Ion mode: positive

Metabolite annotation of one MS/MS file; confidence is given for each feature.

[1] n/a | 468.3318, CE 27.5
55.0551  0.20 "C4H7+"
57.0707  0.35 "C4H9+"
71.0863  0.23 "C5H11+"
79.0549  0.19 "C6H7+"
81.0705  0.21 "C6H9+"
83.0498  0.53 "C5H7O+"
89.0603  0.47
93.0704  0.27 "C7H9+"
105.0702  0.34 "C8H9+"
107.0858  0.30 "C8H11+"
131.0856  0.22 "C10H11+"
133.0860  0.28
135.1168  1.00 "C10H15+"
145.1012  0.61 "C11H13+"
159.1168  0.32 "C12H15+"
163.1117  0.37 "C11H15O+"
201.1636  0.72 "C15H21+"
219.1745  0.37 "C15H23O+"
Interpretation: Likely formula C26H42O6 ([M+NH4]+, ion C26H46NO6+). Likely class: Prenol lipids.

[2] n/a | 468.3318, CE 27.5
55.0550  0.38 "C4H7+"
81.0705  0.55 "C6H9+"
83.0497  1.00 "C5H7O+"
91.0547  0.38 "C7H7+"
93.0705  0.47 "C7H9+"
95.0860  0.44 "C7H11+"
105.0701  0.75 "C8H9+"
107.0860  0.48 "C8H11+"
119.0856  0.49 "C9H11+"
121.1012  0.31 "C9H13+"
134.9815  0.33
145.1011  0.70 "C11H13+"
147.1170  0.31 "C11H15+"
159.1169  0.73 "C12H15+"
161.1325  0.56 "C12H17+"
201.1639  0.96 "C15H21+"
203.1798  0.32
219.1743  0.60
Interpretation: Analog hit: [(2E,6Z,10Z)-7,11-bis(acetyloxymethyl)-3,15-dimethylhexadeca-2,6,10,14-tetraenyl] acetate | CC(=O)OCC=C(C)CCC=C(CCC=C(CCC=C(C)C)COC(C)=O)COC(C)=O | [M+NH4]+ | delta +2.0157 | +H2. That gives C26H42O6 ([M+NH4]+). Treat the relationship as a lead only.

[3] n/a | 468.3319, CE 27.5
55.0551  0.27 "C4H7+"
67.0549  0.17 "C5H7+"
81.0705  0.26 "C6H9+"
83.0497  1.00 "C5H7O+"
91.0547  0.13 "C7H7+"
93.0704  0.29 "C7H9+"
95.0860  0.33 "C7H11+"
105.0702  0.25 "C8H9+"
107.0858  0.30 "C8H11+"
109.1013  0.12 "C8H13+"
119.0857  0.24 "C9H11+"
121.1015  0.20 "C9H13+"
133.1009  0.15 "C10H13+"
134.9818  0.17
135.1167  0.16 "C10H15+"
159.1170  0.15 "C12H15+"
161.1325  0.19 "C12H17+"
183.1016  0.14 "C10H15O3+"
Interpretation: Likely formula C26H42O6 ([M+NH4]+, ion C26H46NO6+). Likely class: Prenol lipids.

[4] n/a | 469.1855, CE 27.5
81.0341  0.19 "C5H5O+"
99.0445  0.65 "C5H7O2+"
109.0287  0.17 "C6H5O2+"
127.0391  0.74 "C6H7O3+"
137.0597  1.00 "C8H9O2+"
146.0362  0.12 "C9H6O2+•"
161.0597  0.44 "C10H9O2+"
163.0752  0.15 "C10H11O2+"
175.0755  0.19 "C11H11O2+"
177.0909  0.12 "C11H13O2+"
189.0908  0.15 "C12H13O2+"
233.0964  0.15 "C17H13O+"
265.0858  0.20 "C17H13O3+"
293.1170  0.33 "C19H17O3+"
297.1122  0.40 "C18H17O4+"
299.1275  0.16 "C18H19O4+"
325.1430  0.39 "C20H21O4+"
343.1534  0.35 "C20H23O5+"
Interpretation: Ion formula probably C26H29O8+.

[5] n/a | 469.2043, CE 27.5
91.0547  0.02 "C7H7+"
105.0702  0.02 "C8H9+"
117.0700  0.01 "C9H9+"
129.0696  0.01
131.0861  0.01 "C10H11+"
133.0650  0.02 "C9H9O+"
143.0855  0.01 "C11H11+"
145.1013  0.02 "C11H13+"
155.0857  0.01
163.0393  0.01
173.0969  0.02 "C12H13O+"
203.0527  0.05 "C6H12NaO6+"
233.1146  0.09 "C12H18NaO3+"
289.1407  0.25 "C15H22NaO4+"
290.1443  0.01
307.0937  0.01
307.1525  0.01 "C15H24NaO5+"
469.2036  1.00 "C21H34NaO10+ (precursor)"
Interpretation: Likely formula C21H34O10 ([M+Na]+, ion C21H34NaO10+).

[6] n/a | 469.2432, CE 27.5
55.0551  0.07 "C4H7+"
67.0550  0.10 "C5H7+"
81.0705  0.18 "C6H9+"
91.0548  0.13 "C7H7+"
93.0705  0.13 "C7H9+"
95.0860  0.28 "C7H11+"
105.0703  0.51 "C8H9+"
107.0858  0.17 "C8H11+"
109.1015  0.19 "C8H13+"
119.0857  0.36 "C9H11+"
121.1013  0.10 "C9H13+"
123.1171  0.08 "C9H15+"
133.1013  0.26 "C10H13+"
147.1167  0.95 "C11H15+"
149.1325  0.07 "C11H17+"
161.1322  0.10 "C12H17+"
163.0389  0.15 "C9H7O3+"
203.1793  1.00 "C15H23+"
Interpretation: Ion formula C24H37O9+; adduct and structure open.

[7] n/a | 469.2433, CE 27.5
67.0550  0.45 "C5H7+"
69.0342  0.45 "C4H5O+"
81.0341  0.48 "C5H5O+"
81.0705  0.92 "C6H9+"
85.0290  0.79 "C4H5O2+"
91.0546  0.46 "C7H7+"
93.0704  1.00 "C7H9+"
95.0860  0.80 "C7H11+"
105.0703  0.91 "C8H9+"
107.0861  0.73 "C8H11+"
109.1015  0.64 "C8H13+"
119.0856  0.82 "C9H11+"
121.1014  0.47 "C9H13+"
127.0387  0.44 "C6H7O3+"
133.1011  0.56 "C10H13+"
147.1170  0.96 "C11H15+"
159.1163  0.42 "C12H15+"
203.1798  0.42 "C15H23+"
Interpretation: Ion formula C24H37O9+; adduct and structure open.

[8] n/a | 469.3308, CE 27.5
81.0705  0.40 "C6H9+"
91.0546  0.35 "C7H7+"
93.0703  0.48 "C7H9+"
95.0859  0.60 "C7H11+"
105.0701  0.76 "C8H9+"
107.0858  0.52 "C8H11+"
119.0856  1.00 "C9H11+"
121.1012  0.50 "C9H13+"
131.0855  0.44 "C10H11+"
133.1011  0.57 "C10H13+"
145.1011  0.52 "C11H13+"
159.1167  0.43 "C12H15+"
161.1324  0.34 "C12H17+"
187.1480  0.43 "C14H19+"
189.1635  0.61 "C14H21+"
201.1636  0.50 "C15H21+"
217.1585  0.39 "C15H21O+"
469.3306  0.97 "C30H45O4+ (precursor)"
Interpretation: Ion formula C30H45O4+; adduct and structure open. Likely class: Prenol lipids.

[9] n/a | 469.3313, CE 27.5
81.0706  0.56 "C6H9+"
93.0704  0.53 "C7H9+"
95.0860  0.59 "C7H11+"
105.0702  0.79 "C8H9+"
107.0859  0.69 "C8H11+"
119.0857  1.00 "C9H11+"
121.1013  0.48 "C9H13+"
127.0390  0.47
131.0855  0.62 "C10H11+"
133.1012  0.58 "C10H13+"
137.0597  0.60 "C8H9O2+"
145.1011  0.78 "C11H13+"
159.1169  0.56 "C12H15+"
163.0390  0.99
173.1323  0.46 "C13H17+"
187.1480  0.70 "C14H19+"
201.1638  0.52 "C15H21+"
205.1586  0.45 "C14H21O+"
Interpretation: Level 3: related to the [M+H-H2O]+ ion of enoxolone, CC1(C(=O)O)CCC2(C)CCC3(C)C(=CC(=O)C4C5(C)CCC(O)C(C)(C)C5CCC43C)C2C1, with +O (+15.9949 Da). Ion formula C30H45O4+. The scaffold is a hypothesis.

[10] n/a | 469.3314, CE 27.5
81.0705  0.39 "C6H9+"
93.0704  0.47 "C7H9+"
95.0860  0.56 "C7H11+"
105.0702  0.70 "C8H9+"
107.0859  0.57 "C8H11+"
119.0857  1.00 "C9H11+"
121.1014  0.45 "C9H13+"
131.0855  0.36 "C10H11+"
133.1012  0.59 "C10H13+"
145.1012  0.59 "C11H13+"
147.1167  0.37 "C11H15+"
159.1169  0.40 "C12H15+"
161.1325  0.39 "C12H17+"
187.1480  0.41 "C14H19+"
189.1637  0.62 "C14H21+"
201.1638  0.52 "C15H21+"
217.1587  0.43 "C15H21O+"
469.3311  0.99 "C30H45O4+ (precursor)"
Interpretation: Ion formula C30H45O4+; adduct and structure open. Likely class: Prenol lipids.

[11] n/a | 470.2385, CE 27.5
65.0394  0.02
69.0343  0.02
81.0341  0.07 "C5H5O+"
85.0291  0.02
95.0496  0.08 "C6H7O+"
97.0287  0.05 "C5H5O2+"
109.0284  0.02
121.0286  1.00 "C7H5O2+"
127.0394  0.03
139.0390  0.18 "C7H7O3+"
265.0704  0.10 "C13H13O6+"
283.0810  0.25 "C13H15O7+"
336.0993  0.02
Interpretation: Likely formula C23H32O9 ([M+NH4]+, ion C23H36NO9+).

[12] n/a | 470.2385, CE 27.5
69.0342  0.05 "C4H5O+"
81.0341  0.08 "C5H5O+"
95.0498  0.07 "C6H7O+"
121.0285  1.00 "C7H5O2+"
127.0392  0.04
139.0389  0.18 "C7H7O3+"
149.0235  0.09 "C8H5O3+"
182.9979  0.03
193.0497  0.09 "C10H9O4+"
237.0757  0.17 "C12H13O5+"
265.0710  0.17 "C13H13O6+"
283.0811  0.22 "C13H15O7+"
Interpretation: Likely formula C23H32O9 ([M+NH4]+, ion C23H36NO9+).
